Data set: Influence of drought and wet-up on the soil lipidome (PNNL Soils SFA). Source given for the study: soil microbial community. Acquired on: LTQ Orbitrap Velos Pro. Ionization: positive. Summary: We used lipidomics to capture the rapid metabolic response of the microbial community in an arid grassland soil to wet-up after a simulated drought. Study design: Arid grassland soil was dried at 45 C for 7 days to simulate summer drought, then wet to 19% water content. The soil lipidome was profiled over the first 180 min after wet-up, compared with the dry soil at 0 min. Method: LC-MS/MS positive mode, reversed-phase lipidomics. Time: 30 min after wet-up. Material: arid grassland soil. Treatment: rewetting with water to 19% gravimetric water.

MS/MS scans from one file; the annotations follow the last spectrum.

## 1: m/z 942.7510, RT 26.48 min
strong (>30%): 131.085 [C10H11+] 339.288 [C21H39O3+] 119.085 [C9H11+] 91.054 [C7H7+] 201.163 [C15H21+] 133.101 [C10H13+] 623.502 [C41H67O4+] 95.085 [C7H11+] 105.069 [C8H9+] 117.069 [C9H9+] 145.101 [C11H13+] 203.179 [C15H23+] 121.101 [C9H13+] 93.069 [C7H9+] 107.085 [C8H11+] 159.116 [C12H15+] 135.116 [C10H15+] 109.101 [C8H13+] 147.116 [C11H15+] 621.486 [C41H65O4+] 173.132 [C13H17+] 161.132 [C12H17+] 185.132 [C14H17+] 129.069 [C10H9+] 157.101 [C12H13+] 171.116 [C13H15+] 335.257 [C21H35O3+]
medium (5-30%): 187.148 [C14H19+] 175.147 [C13H19+] 199.147 [C15H19+] 267.210 [C20H27+] 143.085 [C11H11+] 269.226 [C20H29+] 163.147 [C12H19+] 149.132 [C11H17+] 337.273 [C21H37O3+]
## 2: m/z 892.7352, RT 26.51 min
strong (>30%): 573.486 [C37H65O4+] 597.485 [C39H65O4+] 121.101 [C9H13+] 95.085 [C7H11+] 109.101 [C8H13+] 595.470 [C39H63O4+] 135.116 [C10H15+] 337.273 [C21H37O3+] 131.085 [C10H11+] 93.069 [C7H9+] 119.085 [C9H11+] 107.085 [C8H11+] 133.101 [C10H13+] 311.257 [C19H35O3+] 161.132 [C12H17+] 145.101 [C11H13+] 91.054 [C7H7+] 163.148 [C12H19+] 149.132 [C11H17+] 571.470 [C37H63O4+] 123.116 [C9H15+] 105.069 [C8H9+]
medium (5-30%): 335.257 [C21H35O3+] 159.116 [C12H15+] 147.116 [C11H15+] 201.163 [C15H21+] 173.132 [C13H17+] 599.503 [C39H67O4+] 243.210 [C18H27+] 621.487 [C41H65O4+] 175.147 [C13H19+] 261.221 [C18H29O+] 117.069 [C9H9+] 237.220 [C16H29O+] 263.236 [C18H31O+] 267.210 [C20H27+]
## 3: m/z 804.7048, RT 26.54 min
strong (>30%): 533.454 [C34H61O4+] 547.470 [C35H63O4+]
medium (5-30%): 237.220 [C16H29O+] 135.116 [C10H15+] 121.101 [C9H13+] 95.085 [C7H11+] 109.101 [C8H13+] 223.205 [C15H27O+] 123.116 [C9H15+] 97.100 [C7H13+]
weak (<5%): 519.439 [C33H59O4+] 149.132 [C11H17+] 219.210 [C16H27+] 561.486 [C36H65O4+] 137.132 311.257 163.148 205.194 111.116
## 4: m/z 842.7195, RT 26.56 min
strong (>30%): 547.470 [C35H63O4+] 571.471 [C37H63O4+] 311.257 [C19H35O3+]
medium (5-30%): 237.221 [C16H29O+] 121.101 [C9H13+] 135.116 [C10H15+] 95.085 [C7H11+] 163.148 [C12H19+] 243.210 [C18H27+] 261.220 [C18H29O+] 93.069 [C7H9+] 149.132 [C11H17+] 123.116 [C9H15+] 109.101 [C8H13+] 107.085 [C8H11+] 219.210 [C16H27+] 545.455 [C35H61O4+] 97.101 [C7H13+] 137.132 [C10H17+] 573.486 [C37H65O4+] 161.132 [C12H17+] 177.163 [C13H21+] 147.116 [C11H15+]
weak (<5%): 111.116 [C8H15+] 173.132 [C13H17+] 145.101 [C11H13+] 159.116 [C12H15+] 91.053 [C7H7+] 133.101 [C10H13+] 119.085 153.127 131.085 105.069 111.080 151.147 559.474
## 5: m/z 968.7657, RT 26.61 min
strong (>30%): 203.179 [C15H23+] 119.085 [C9H11+] 91.054 [C7H7+] 133.101 [C10H13+] 105.069 [C8H9+] 361.273 [C23H37O3+] 269.226 [C20H29+] 131.085 [C10H11+] 647.502 [C43H67O4+] 95.085 [C7H11+] 121.101 [C9H13+] 117.069 [C9H9+]
medium (5-30%): 93.069 [C7H9+] 147.116 [C11H15+] 171.116 [C13H15+] 145.101 [C11H13+] 107.085 [C8H11+] 157.101 [C12H13+] 185.132 [C14H17+] 161.132 [C12H17+] 201.163 [C15H21+] 175.148 [C13H19+] 135.116 [C10H15+] 109.101 [C8H13+] 129.069 [C10H9+] 159.116 [C12H15+] 189.163 [C14H21+] 143.085 [C11H11+] 287.236 [C20H31O+] 187.147 [C14H19+] 199.148 [C15H19+] 173.132 [C13H17+] 123.117 [C9H15+] 97.064 [C6H9O+] 213.163 [C16H21+] 227.179 [C17H23+]
## 6: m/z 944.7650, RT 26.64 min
strong (>30%): 623.502 [C41H67O4+] 121.101 [C9H13+] 95.085 [C7H11+] 119.085 [C9H11+] 133.101 [C10H13+] 93.069 [C7H9+] 625.516 [C41H69O4+] 131.085 [C10H11+] 91.054 [C7H7+] 203.179 [C15H23+] 107.085 [C8H11+] 105.069 [C8H9+] 109.101 [C8H13+] 135.116 [C10H15+] 145.101 [C11H13+] 147.116 [C11H15+] 201.163 [C15H21+] 335.257 [C21H35O3+] 117.069 [C9H9+] 161.132 [C12H17+]
medium (5-30%): 159.116 [C12H15+] 363.288 [C23H39O3+] 621.486 [C41H65O4+] 173.132 [C13H17+] 175.148 [C13H19+] 649.518 [C43H69O4+] 269.225 [C20H29+] 163.147 [C12H19+] 149.132 [C11H17+] 123.116 [C9H15+] 187.147 [C14H19+] 185.132 [C14H17+] 337.273 [C21H37O3+] 287.236 [C20H31O+] 157.101 [C12H13+] 171.116 [C13H15+]
## 7: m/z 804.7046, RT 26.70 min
strong (>30%): 533.455 [C34H61O4+] 547.471 [C35H63O4+]
medium (5-30%): 237.221 [C16H29O+] 95.085 [C7H11+] 121.101 [C9H13+] 559.471 [C36H63O4+] 109.101 [C8H13+] 135.117 [C10H15+] 123.117 [C9H15+] 545.455 [C35H61O4+] 535.469 [C34H63O4+] 519.439 [C33H59O4+] 509.454 [C32H61O4+] 573.486 [C37H65O4+] 97.101 [C7H13+] 531.439 [C34H59O4+] 561.487 [C36H65O4+] 311.257 [C19H35O3+] 223.205 [C15H27O+] 137.132 [C10H17+] 149.132 [C11H17+] 521.455 [C33H61O4+] 219.210 [C16H27+] 205.195 [C15H25+]
weak (<5%): 111.116 [C8H15+] 93.069 507.438 107.085 163.147 549.483 261.221 786.764 481.423 161.132 151.148 505.425
## 8: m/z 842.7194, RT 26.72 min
strong (>30%): 547.470 [C35H63O4+] 571.470 [C37H63O4+] 121.101 [C9H13+] 569.455 [C37H61O4+] 575.501 [C37H67O4+] 95.085 [C7H11+] 545.454 [C35H61O4+] 311.257 [C19H35O3+] 135.116 [C10H15+] 109.101 [C8H13+] 237.221 [C16H29O+]
medium (5-30%): 573.485 [C37H65O4+] 163.147 [C12H19+] 824.688 [C53H92O6+•] 93.069 [C7H9+] 149.132 [C11H17+] 549.484 [C35H65O4+] 123.116 [C9H15+] 107.085 [C8H11+] 161.132 [C12H17+] 261.220 [C18H29O+] 133.101 [C10H13+] 543.439 [C35H59O4+] 243.210 [C18H27+] 97.101 [C7H13+] 147.116 [C11H15+] 137.132 [C10H17+] 313.273 [C19H37O3+] 119.085 [C9H11+] 215.179 [C16H23+] 159.116 [C12H15+] 111.116 [C8H15+] 91.054 [C7H7+] 219.210 [C16H27+] 173.132 [C13H17+] 521.452
## 9: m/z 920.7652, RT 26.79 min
strong (>30%): 625.517 [C41H69O4+] 95.085 [C7H11+] 121.101 [C9H13+] 623.502 [C41H67O4+] 597.486 [C39H65O4+] 595.471 [C39H63O4+] 135.116 [C10H15+] 261.221 [C18H29O+]
medium (5-30%): 109.101 [C8H13+] 93.069 [C7H9+] 107.085 [C8H11+] 133.101 [C10H13+] 149.132 [C11H17+] 119.085 [C9H11+] 147.117 [C11H15+] 161.132 [C12H17+] 123.116 [C9H15+] 599.501 [C39H67O4+] 105.069 [C8H9+] 163.147 [C12H19+] 145.101 [C11H13+] 131.085 [C10H11+] 173.132 [C13H17+] 263.236 [C18H31O+] 91.054 [C7H7+] 175.147 [C13H19+] 159.116 [C12H15+] 289.252 [C20H33O+] 291.268 [C20H35O+] 137.132 [C10H17+] 187.148 [C14H19+] 243.210 [C18H27+] 335.258 [C21H35O3+] 287.236 [C20H31O+] 117.069 [C9H9+] 189.163 [C14H21+]
## 10: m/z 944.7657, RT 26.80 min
strong (>30%): 337.273 [C21H37O3+] 203.179 [C15H23+] 623.502 [C41H67O4+] 119.085 [C9H11+] 133.101 [C10H13+] 95.085 [C7H11+] 91.054 [C7H7+] 105.069 [C8H9+] 121.101 [C9H13+] 131.085 [C10H11+] 269.225 [C20H29+] 147.116 [C11H15+] 93.069 [C7H9+] 117.069 [C9H9+] 107.085 [C8H11+] 109.101 [C8H13+]
medium (5-30%): 145.101 [C11H13+] 171.116 [C13H15+] 161.132 [C12H17+] 175.147 [C13H19+] 135.116 [C10H15+] 185.132 [C14H17+] 123.116 [C9H15+] 287.236 [C20H31O+] 157.101 [C12H13+] 201.163 [C15H21+] 189.163 [C14H21+] 361.273 [C23H37O3+] 143.085 [C11H11+] 187.147 [C14H19+] 163.147 [C12H19+] 159.116 [C12H15+] 173.132 [C13H17+] 129.070 [C10H9+] 149.132 [C11H17+] 199.148 [C15H19+]
## 11: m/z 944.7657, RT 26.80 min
strong (>30%): 623.524 927.814
medium (5-30%): 625.575 [C39H77O5+] 337.257 [C17H37O6+] 647.544 909.733 [C61H97O5+ loss of H2O + NH3]
weak (<5%): 926.822 621.537 [C46H69+] 599.623 287.165 269.152 339.253 645.485
## 12: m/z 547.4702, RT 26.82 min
strong (>30%): 547.469 [C35H63O4+ (precursor)] 95.085 [C7H11+] 135.116 [C10H15+] 121.101 [C9H13+] 237.221 [C16H29O+] 97.101 [C7H13+] 109.101 [C8H13+] 123.116 [C9H15+] 149.132 [C11H17+]
medium (5-30%): 137.132 [C10H17+] 219.210 [C16H27+] 107.085 [C8H11+] 111.116 [C8H15+] 93.069 [C7H9+] 163.148 [C12H19+] 151.148 [C11H19+] 177.163 [C13H21+] 111.080 [C7H11O+]
weak (<5%): 97.064 [C6H9O+] 139.111 [C9H15O+] 153.127 [C10H17O+] 113.095 [C7H13O+] 99.080 [C6H11O+] 125.095 [C8H13O+] 311.257 [C19H35O3+] 125.132 167.142 127.112 141.127
## 13: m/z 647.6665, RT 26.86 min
strong (>30%): 647.671 [C44H87O2+ (precursor)] 95.085 [C7H11+] 109.101 [C8H13+] 97.101 [C7H13+]
medium (5-30%): 111.116 [C8H15+] 123.116 [C9H15+] 137.132 [C10H17+] 255.231 [C16H31O2+] 451.450 [C30H59O2+] 125.132 [C9H17+] 135.117 [C10H15+] 611.648 [C44H83+ loss of 2 H2O] 151.148 [C11H19+] 121.101 [C9H13+] 149.132 [C11H17+] 113.096 [C7H13O+] 437.434 [C29H57O2+] 163.148 [C12H19+] 409.440 [C28H57O+]
weak (<5%): 381.383 165.163 [C12H21+] 421.439 [C29H57O+] 629.594 383.398 267.268 [C18H35O+] 211.205 [C14H27O+] 225.222 629.672 219.210 [C16H27+] 177.163 [C13H21+] 99.080 [C6H11O+] 139.148 [C10H19+] 179.179 [C13H23+] 253.253 [C17H33O+] 155.142 [C10H19O+] 435.454 [C30H59O+]
## 14: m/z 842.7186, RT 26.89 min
strong (>30%): 824.687 [C53H92O6+•]
medium (5-30%): 95.085 [C7H11+] 121.101 [C9H13+] 521.454 [C33H61O4+] 571.468 123.116 [C9H15+] 547.463 109.101 [C8H13+] 135.117 [C10H15+] 549.487 [C35H65O4+] 147.115 [C11H15+] 203.177 137.132 [C10H17+] 105.069 [C8H9+] 97.101 [C7H13+] 605.135 332.858 271.788 125.057 819.951 523.460 184.141 94.049 820.033
## 15: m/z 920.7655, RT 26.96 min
strong (>30%): 599.501 [C39H67O4+] 337.273 [C21H37O3+] 623.501 [C41H67O4+] 95.085 [C7H11+] 203.179 [C15H23+]
medium (5-30%): 133.101 [C10H13+] 121.101 [C9H13+] 119.085 [C9H11+] 109.101 [C8H13+] 263.236 [C18H31O+] 135.116 [C10H15+] 161.132 [C12H17+] 107.085 [C8H11+] 131.085 [C10H11+] 147.116 [C11H15+] 269.225 [C20H29+] 93.069 [C7H9+] 105.069 [C8H9+] 123.116 [C9H15+] 175.147 [C13H19+] 91.054 [C7H7+] 287.236 [C20H31O+] 149.132 [C11H17+] 625.516 [C41H69O4+] 163.148 [C12H19+] 117.069 [C9H9+] 145.101 [C11H13+] 171.116 [C13H15+] 189.163 [C14H21+] 137.132 [C10H17+] 601.516 [C39H69O4+] 159.116 [C12H15+] 245.225 [C18H29+] 185.132 [C14H17+] 201.163 [C15H21+] 597.486 [C39H65O4+]
## 16: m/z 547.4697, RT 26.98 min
strong (>30%): 547.468 [C35H63O4+ (precursor)] 95.085 [C7H11+] 121.101 [C9H13+] 135.116 [C10H15+] 237.221 [C16H29O+] 109.101 [C8H13+] 97.101 [C7H13+] 149.132 [C11H17+] 123.116 [C9H15+] 219.210 [C16H27+]
medium (5-30%): 137.132 [C10H17+] 107.085 [C8H11+] 111.116 [C8H15+] 93.069 [C7H9+] 163.147 [C12H19+] 139.111 [C9H15O+] 111.080 [C7H11O+] 177.163 [C13H21+] 151.148 [C11H19+] 153.127 [C10H17O+] 99.080 [C6H11O+]
weak (<5%): 311.257 [C19H35O3+] 97.064 [C6H9O+] 125.095 [C8H13O+] 113.096 [C7H13O+] 125.132 127.111 167.143 141.127 91.053
## 17: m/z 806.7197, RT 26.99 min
strong (>30%): 535.470 [C34H63O4+] 547.470 [C35H63O4+]
medium (5-30%): 237.220 [C16H29O+] 95.085 [C7H11+] 109.101 [C8H13+] 123.116 [C9H15+] 97.101 [C7H13+] 521.456 [C33H61O4+] 135.116 [C10H15+] 121.101 [C9H13+] 549.484 [C35H65O4+] 137.132 [C10H17+] 219.210 [C16H27+]
weak (<5%): 111.116 [C8H15+] 806.728 [C50H96NO6+ (precursor)] 149.132 [C11H17+] 561.485 533.452 311.257 151.147
## 18: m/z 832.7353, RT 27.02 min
strong (>30%): 561.486 [C36H65O4+] 547.471 [C35H63O4+]
medium (5-30%): 237.221 [C16H29O+] 95.085 [C7H11+] 135.116 [C10H15+] 121.101 [C9H13+] 109.101 [C8H13+] 251.236 [C17H31O+] 123.116 [C9H15+] 97.101 [C7H13+] 219.210 [C16H27+] 149.132 [C11H17+] 137.132 [C10H17+]
weak (<5%): 111.116 [C8H15+] 311.257 163.148 233.226 575.501 93.069

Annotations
1 (942.7510): C61H100NO6+; most likely C61H96O6 as [M+NH4]+. No structure assigned.
2 (892.7352): Lipid: TG 54:8 (C57H94O6, [M+NH4]+). Only the total of carbons and double bonds is known.
3 (804.7048): Level 3: TG 47:3 | C50H90O6 | [M+NH4]+. Only the total of carbons and double bonds is known.
4 (842.7195): Level 3: TG 50:5 | C53H92O6 | [M+NH4]+. Only the total of carbons and double bonds is known.
5 (968.7657): [M+NH4]+ of TG 60:12, C63H98O6 (rule-based lipid annotation).
6 (944.7650): Lipid: TG 58:10 (C61H98O6, [M+NH4]+). Only the total of carbons and double bonds is known.
7 (804.7046): triacylglycerol; TG 47:3; C50H90O6; [M+NH4]+. Sum composition; the individual chains are not resolved.
8 (842.7194): [M+NH4]+ of TG 50:5, C53H92O6 (rule-based lipid annotation). Only the total of carbons and double bonds is known.
9 (920.7652): Level 3: TG 56:8 | C59H98O6 | [M+NH4]+.
10 (944.7657): Lipid: TG 58:10 (C61H98O6, [M+NH4]+).
11 (944.7657): Ion formula C61H102NO6+; adduct and structure open. Estimated probability 0.98.
12 (547.4702): Ion formula C35H63O4+; adduct and structure open.
13 (647.6665): Ion formula C44H87O2+; adduct and structure open. Estimated probability 0.92.
14 (842.7186): C53H96NO6+; most likely C53H92O6 as [M+NH4]+. No structure assigned. Likely class: Glycerolipids. Estimated probability 1.00.
15 (920.7655): [M+NH4]+ of TG 56:8, C59H98O6 (rule-based lipid annotation).
16 (547.4697): Ion formula C35H63O4+; adduct and structure open.
17 (806.7197): Level 3: TG 47:2 | C50H92O6 | [M+NH4]+.
18 (832.7353): triacylglycerol; TG 49:3; C52H94O6; [M+NH4]+. Only the total of carbons and double bonds is known.
